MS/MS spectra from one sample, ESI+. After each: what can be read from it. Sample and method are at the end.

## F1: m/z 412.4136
**Vs (> 70 %)** 100.1129 [C6H14N+], 395.3875 [C26H51O2+ loss of NH3]
**M (10–30 %)** 325.2824, 412.4106 [precursor]
**W (≤ 10 %)** 55.0595, 69.0722, 83.0874, 88.1130 [C5H14N+], 109.1023, 111.1185, 123.1181, 165.1642, 325.1842, 377.3513
Assignment: Ion formula C26H54NO2+; adduct and structure open. Retention time: 3.7 min.
Ranked candidates for C26H53NO2 [M+H]+: N-(1-hydroxyhexan-2-yl)icosanamide, CCCCCCCCCCCCCCCCCCCC(=O)NC(CO)CCCC (0.11); 2-aminoethyl tetracosanoate, CCCCCCCCCCCCCCCCCCCCCCCC(=O)OCCN (0.04); CCCCCCCCCCCCCCCCCCCC(=O)NCCCCCCO (in silico) (0.04); other (0.81)

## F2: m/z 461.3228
**Vs (> 70 %)** 461.3214 [precursor]
**S (30–70 %)** 417.3360 [C25H46NaO3+ loss of CO2]
**M (10–30 %)** 153.0561, 365.3072 [C23H41O3+ loss of C3H5NaO2], 401.3261 [C23H45O5+ loss of C3HNa], 419.3517, 444.3670
**W (≤ 10 %)** 59.0628, 88.1151, 95.0820, 119.0906, 159.1137, 183.1028 [C10H15O3+], 280.9174, 373.3058 [C23H42NaO2+ loss of C3H4O3], 400.9140
Assignment: Ion C26H46NaO5+, likely [M+Na]+ of C26H46O5; structure open. Another ion of the same compound would help confirm this. Retention time: 4.0 min.

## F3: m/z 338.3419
**Vs (> 70 %)** 338.3408 [precursor]
**S (30–70 %)** 321.3149 [C22H41O+ loss of NH3]
**M (10–30 %)** 303.3047 [C22H39+ loss of H2O + NH3]
**W (≤ 10 %)** 55.0575, 57.0729, 69.0721, 71.0875, 81.0712, 83.0869, 93.0711, 95.0867, 97.1020 [C7H13+], 107.0856 [C8H11+], 109.1015 [C8H13+], 111.0804 [C7H11O+], 111.1183, 114.0924, 121.1016 [C9H13+], 123.1164 [C9H15+], 125.0961 [C8H13O+], 128.1071 [C7H14NO+], 135.1165 [C10H15+], 139.1111 [C9H15O+], 142.1221 [C8H16NO+], 149.1326 [C11H17+], 156.1374 [C9H18NO+], 163.1478 [C12H19+], 170.1529 [C10H20NO+], 177.1633 [C13H21+], 191.1786, 212.1983, 226.2165 [C14H28NO+], 240.2328 [C15H30NO+ loss of C7H14], 254.2482 [C16H32NO+ loss of C6H12], 268.2635 [C17H34NO+ loss of C5H10], 282.2775 [C18H36NO+ loss of C4H8]
Assignment: Ion formula C22H44NO+; adduct and structure open. Likely class: Fatty Acyls. Retention time: 4.4 min.

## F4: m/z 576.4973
**Vs (> 70 %)** 559.4708 [C36H63O4+ loss of NH3], 576.4962 [precursor]
**S (30–70 %)** 279.2316 [C18H31O2+]
**M (10–30 %)** 541.4605 [C36H61O3+ loss of H2O + NH3]
**W (≤ 10 %)** 95.0867, 137.1322, 173.1313, 209.1539, 223.1713, 261.2225, 375.3234 [C25H43O2+], 447.3446 [C28H47O4+], 523.4485 [C36H59O2+ loss of 2 H2O + NH3]
Assignment: Ion C36H66NO4+, likely [M+NH4]+ of C36H62O4; structure open. Likely class: Fatty Acyls. Retention time: 4.2 min.

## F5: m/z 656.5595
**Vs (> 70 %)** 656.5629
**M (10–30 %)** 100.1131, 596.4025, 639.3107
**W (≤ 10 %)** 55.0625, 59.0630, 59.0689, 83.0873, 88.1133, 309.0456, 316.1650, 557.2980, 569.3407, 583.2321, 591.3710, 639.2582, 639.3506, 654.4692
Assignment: Unassigned. Retention time: 3.5 min.

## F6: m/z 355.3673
**Vs (> 70 %)** 338.3414 [C22H44NO+ loss of NH3]
**M (10–30 %)** 303.3041, 321.3159
**W (≤ 10 %)** 83.0868, 97.1014, 121.1017, 135.1165, 149.1319, 355.3674 [precursor]
Assignment: Ion formula C22H47N2O+; adduct and structure open. Retention time: 4.4 min.

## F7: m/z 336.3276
**Vs (> 70 %)** 336.3257 [precursor]
**S (30–70 %)** 319.3003 [C22H39O+ loss of NH3]
**M (10–30 %)** 301.2877 [C22H37+ loss of H2O + NH3]
**W (≤ 10 %)** 55.0561, 57.0729, 67.0568, 69.0723, 81.0709 [C6H9+], 83.0869, 95.0866, 97.1021 [C7H13+], 100.1136, 107.0856, 109.1017 [C8H13+], 111.1197, 119.0863, 121.1013, 123.1172 [C9H15+], 133.1016, 135.1164, 137.1318 [C10H17+], 147.1177 [C11H15+], 149.1312, 156.1395, 161.1317, 170.1532, 175.1449, 184.1702, 191.1801, 205.1968, 212.1984, 219.2106, 226.2152, 240.2314 [C15H30NO+ loss of C7H12], 249.2195, 254.2480 [C16H32NO+ loss of C6H10]
Assignment: Ion formula C22H42NO+; adduct and structure open. Retention time: 3.8 min.

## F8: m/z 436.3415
**Vs (> 70 %)** 391.2824 [C24H39O4+ loss of C2H7N], 436.3409 [precursor]
**S (30–70 %)** 149.0226 [C8H5O3+]
**M (10–30 %)** 167.0330 [C8H7O4+]
**W (≤ 10 %)** 71.0879, 113.1329 [C8H17+], 261.1462, 279.1602 [C16H23O4+]
Assignment: Ion C26H46NO4+, likely [M+NH4]+ of C26H42O4; structure open. Likely class: Benzene and substituted derivatives. Retention time: 4.0 min.

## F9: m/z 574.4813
**Vs (> 70 %)** 557.4553 [C36H61O4+ loss of NH3], 574.4813 [precursor]
**S (30–70 %)** 279.2314 [C18H31O2+]
**M (10–30 %)** 277.2162 [C18H29O2+], 539.4497
**W (≤ 10 %)** 135.1164, 243.2091, 347.2903, 373.3123 [C25H41O2+], 455.3631, 473.3602 [C30H49O4+], 487.3716, 521.4219, 521.4470
Assignment: Ion formula C36H64NO4+; adduct and structure open. Retention time: 3.5 min.

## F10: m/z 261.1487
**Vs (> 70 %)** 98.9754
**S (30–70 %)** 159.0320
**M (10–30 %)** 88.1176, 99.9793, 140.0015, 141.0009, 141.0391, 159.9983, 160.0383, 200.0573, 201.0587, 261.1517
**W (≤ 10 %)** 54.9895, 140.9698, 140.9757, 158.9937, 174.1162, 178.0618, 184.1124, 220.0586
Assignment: Not annotated. Retention time: 3.5 min.

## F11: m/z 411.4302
**Vs (> 70 %)** 312.3272 [C20H42NO+ loss of C6H13N]
**S (30–70 %)** 100.1130 [C6H14N+], 411.4281 [precursor]
**M (10–30 %)** 88.1127 [C5H14N+], 324.3255 [C21H42NO+ loss of C5H13N]
**W (≤ 10 %)** 59.0640, 83.0885, 102.1270, 181.0649, 310.1729, 311.2940, 312.2884, 324.1804, 351.2561, 353.2793, 353.2899, 394.2484, 394.3341
Assignment: Ion formula C26H55N2O+; adduct and structure open. Retention time: 4.4 min.

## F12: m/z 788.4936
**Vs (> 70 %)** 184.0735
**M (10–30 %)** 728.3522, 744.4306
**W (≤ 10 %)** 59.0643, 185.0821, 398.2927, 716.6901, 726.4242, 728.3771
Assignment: No annotation. Retention time: 3.5 min.

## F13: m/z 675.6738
**Vs (> 70 %)** 338.3419 [C22H44NO+]
**S (30–70 %)** 675.6764 [precursor]
**M (10–30 %)** 184.0727, 321.3149 [C22H41O+]
**W (≤ 10 %)** 185.0754, 303.3044 [C22H39+]
Assignment: Ion formula C44H87N2O2+; adduct and structure open. Likely class: Fatty Acyls. Retention time: 4.5 min.

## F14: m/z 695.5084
**Vs (> 70 %)** 695.5074 [precursor]
**M (10–30 %)** 512.4434, 580.5350, 636.4333 [C34H64NNaO6P+ loss of C3H9N]
**W (≤ 10 %)** 74.0968
Assignment: [M+Na]+ of SM 32:2;O2, C37H73N2O6P. Retention time: 4.5 min.

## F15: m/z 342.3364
**Vs (> 70 %)** 325.3096 [C21H41O2+ loss of NH3]
**S (30–70 %)** 342.3384 [precursor]
**M (10–30 %)** 195.1756, 213.1848 [C13H25O2+], 255.2328 [C16H31O2+ loss of C5H13N], 269.2471 [C17H33O2+ loss of C4H11N], 307.3006 [C21H39O+ loss of H2O + NH3]
**W (≤ 10 %)** 57.0721, 71.0884, 83.0851 [C6H11+], 88.1149, 91.0603, 100.1129 [C6H14N+], 125.0936, 139.1153, 149.1338, 153.0668, 153.1262, 171.1383 [C10H19O2+], 180.9711, 185.1505, 191.1805, 199.1699 [C12H23O2+], 211.2421 [C15H31+], 219.2149, 223.2027, 227.1958, 241.1510, 241.2171 [C15H29O2+], 283.1277, 284.1581, 289.2782, 289.2981, 301.1410, 325.1702, 325.1895
Assignment: Ion formula C21H44NO2+; adduct and structure open. Retention time: 4.0 min.

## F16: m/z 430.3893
**Vs (> 70 %)** 430.3887 [precursor]
**M (10–30 %)** 174.1485 [C9H20NO2+], 297.2789 [C19H37O2+]
**W (≤ 10 %)** 98.0975, 100.1125 [C6H14N+], 156.1385 [C9H18NO+], 412.3779 [C25H50NO3+ loss of H2O]
Assignment: Ion C25H52NO4+, likely [M+H]+ of C25H51NO4; structure open. Likely class: Fatty Acyls. Retention time: 4.2 min.
Ranked candidates for C25H51NO4 [M+H]+: CCCCCCCCCCCCCCCC(=O)OC(C)CN(CC(C)O)CC(C)O (in silico) (0.17); other (0.83)

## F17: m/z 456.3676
**Vs (> 70 %)** 439.3409 [C26H47O5+ loss of NH3]
**S (30–70 %)** 351.3244 [C23H43O2+], 456.3705 [precursor]
**M (10–30 %)** 315.3075, 333.3158 [C23H41O+], 361.3109 [C24H41O2+ loss of C2H9NO3], 415.2651
**W (≤ 10 %)** 55.0591, 83.0864, 85.1030, 88.1136, 95.0902, 109.1035, 125.0949, 127.0772, 135.1138, 137.0875, 149.1326, 151.0759 [C9H11O2+], 151.1421, 165.0839, 177.1625, 189.1653, 249.2128, 261.2160, 263.2401, 281.2434, 297.2368, 317.3217 [C23H41+], 335.3292 [C23H43O+], 379.3168, 395.3553, 415.2880, 421.3139, 421.3762, 439.3875
Assignment: Ion C26H50NO5+, likely [M+NH4]+ of C26H46O5; structure open. Retention time: 4.0 min.
Ranked candidates for C26H46O5 [M+NH4]+: CCCCCCCCCCCCCCCCCC=C1CC(CO)(COC(C)=O)OC1=O (0.46); other (0.54)

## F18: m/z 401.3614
**Vs (> 70 %)** 109.1014 [C8H13+], 383.3504 [C24H47O3+ loss of H2O]
**S (30–70 %)** 365.3410 [C24H45O2+ loss of 2 H2O]
**M (10–30 %)** 67.0554, 127.1107 [C8H15O+], 401.3629 [precursor]
**W (≤ 10 %)** 57.0746, 59.0643, 81.0727, 88.0770, 88.1132, 89.1179, 95.0877, 107.0849, 109.1244, 239.2369 [C16H31O+], 341.0851, 341.1030, 383.3854, 384.2407, 384.2809
Assignment: Ion C24H49O4+, likely [M+H]+ of C24H48O4; structure open. Likely class: Fatty Acyls. Retention time: 3.6 min.

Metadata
Sample origin: Homo sapiens
Sample metadata: clinical group: scleroderma, high risk, borderline pulmonary pressures; treatment: rest; material: plasma; method: reversed-phase LC-MS, positive mode, QTOF
Study: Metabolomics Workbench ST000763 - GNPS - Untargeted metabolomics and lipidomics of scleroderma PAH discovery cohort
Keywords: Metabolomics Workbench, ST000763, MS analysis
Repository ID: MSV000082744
